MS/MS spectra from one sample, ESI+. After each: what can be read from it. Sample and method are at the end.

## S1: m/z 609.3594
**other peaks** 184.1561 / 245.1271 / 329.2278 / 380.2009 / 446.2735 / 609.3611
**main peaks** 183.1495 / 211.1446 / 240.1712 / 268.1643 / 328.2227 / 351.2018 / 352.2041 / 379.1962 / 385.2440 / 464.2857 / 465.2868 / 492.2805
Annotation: Ion C29H49N6O8+, likely [M+H]+ of C29H48N6O8; structure open. Elutes at 6.2 min.
Annotated peaks: 609.3611 C29H49N6O8+ precursor; 492.2805 C24H38N5O6+; 464.2857 C23H38N5O5+; 385.2440 C18H33N4O5+; 328.2227 C16H30N3O4+; 268.1643 C13H22N3O3+; 240.1712 C12H22N3O2+; 211.1446 C11H19N2O2+; 184.1561 C8H18N5+; 183.1495 C10H19N2O+

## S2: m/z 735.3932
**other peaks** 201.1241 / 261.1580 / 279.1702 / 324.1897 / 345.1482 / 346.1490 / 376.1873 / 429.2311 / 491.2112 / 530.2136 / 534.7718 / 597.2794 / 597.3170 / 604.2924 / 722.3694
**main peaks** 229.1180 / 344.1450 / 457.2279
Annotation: Ion C35H55N6O11+, likely [M+H]+ of C35H54N6O11; structure open. Elutes at 6.9 min.
Annotated peaks: 530.2136 C26H32N3O9+; 376.1873 C19H26N3O5+; 279.1702 C15H23N2O3+; 201.1241 C9H17N2O3+

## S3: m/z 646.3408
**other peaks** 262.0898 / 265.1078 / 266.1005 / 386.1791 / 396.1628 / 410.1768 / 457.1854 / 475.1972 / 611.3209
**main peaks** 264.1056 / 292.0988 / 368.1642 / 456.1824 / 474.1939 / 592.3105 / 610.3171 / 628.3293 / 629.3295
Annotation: Ion C35H52NO8S+, likely [M+H]+ of C35H51NO8S; structure open. Elutes at 10.2 min.
Annotated peaks: 628.3293 C35H50NO7S+; 610.3171 C35H48NO6S+; 592.3105 C35H46NO5S+; 474.1939 C25H32NO6S+; 456.1824 C25H30NO5S+; 410.1768 C24H28NO3S+; 264.1056 C14H18NO2S+; 262.0898 C14H16NO2S+

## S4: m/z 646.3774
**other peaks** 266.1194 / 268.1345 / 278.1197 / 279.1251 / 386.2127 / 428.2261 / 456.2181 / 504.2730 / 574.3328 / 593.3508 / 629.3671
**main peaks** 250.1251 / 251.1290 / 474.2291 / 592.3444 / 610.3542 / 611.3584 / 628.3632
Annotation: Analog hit: Thuggacin B | CC=C(C)C=C(C)C(O)C(C)C(O)C1OC(=O)C(CCCCCC)=Cc2csc(n2)C(C)C(O)CC(O)C=CC=CCC1O | [M+H]+ | delta +14.0157 | +CH2. That gives C36H55NO7S ([M+H]+). Suggests one more CH2 (methylated form or homolog). The scaffold is a hypothesis. Elutes at 12.8 min.
Annotated peaks: 628.3632 C36H54NO6S+; 610.3542 C36H52NO5S+; 593.3508 C33H53O7S+; 592.3444 C36H50NO4S+; 574.3328 C36H48NO3S+; 474.2291 C26H36NO5S+; 456.2181 C26H34NO4S+; 428.2261 C25H34NO3S+; 386.2127 C23H32NO2S+; 279.1251 C12H23O5S+; 278.1197 C15H20NO2S+; 250.1251 C14H20NOS+

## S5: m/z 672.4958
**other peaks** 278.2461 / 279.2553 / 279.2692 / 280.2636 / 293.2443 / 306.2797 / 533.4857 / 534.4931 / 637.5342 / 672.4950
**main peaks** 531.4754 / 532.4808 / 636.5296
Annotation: Ion C37H71NO7P+, likely [M+H]+ of C37H70NO7P; structure open. Likely class: Glycerophospholipids. Elutes at 19.8 min.
Annotated peaks: 672.4950 C37H71NO7P+ precursor; 531.4754 C35H63O3+; 306.2797 C20H36NO+; 280.2636 C18H34NO+; 279.2692 C19H35O+; 278.2461 C18H32NO+

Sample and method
Source: Sorangium cellulosum
Mass spectrometer: maXis 4G
Study design: Method development for SPL-MS2, a data acquisition approach for LC-MS2 of myxobacterial extracts, compared with standard auto-MS2. Two Sorangium cellulosum strains were grown in several media, and extracts pooled from three biological replicates were measured in technical triplicate, together with medium blanks.
Strain: So ceGT47
Medium: H medium
Method: SPL-MS2
Extract: culture extract
Data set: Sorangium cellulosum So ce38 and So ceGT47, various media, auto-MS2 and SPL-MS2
Keywords: myxobacteria, Sorangium cellulosum, SPL-MS2
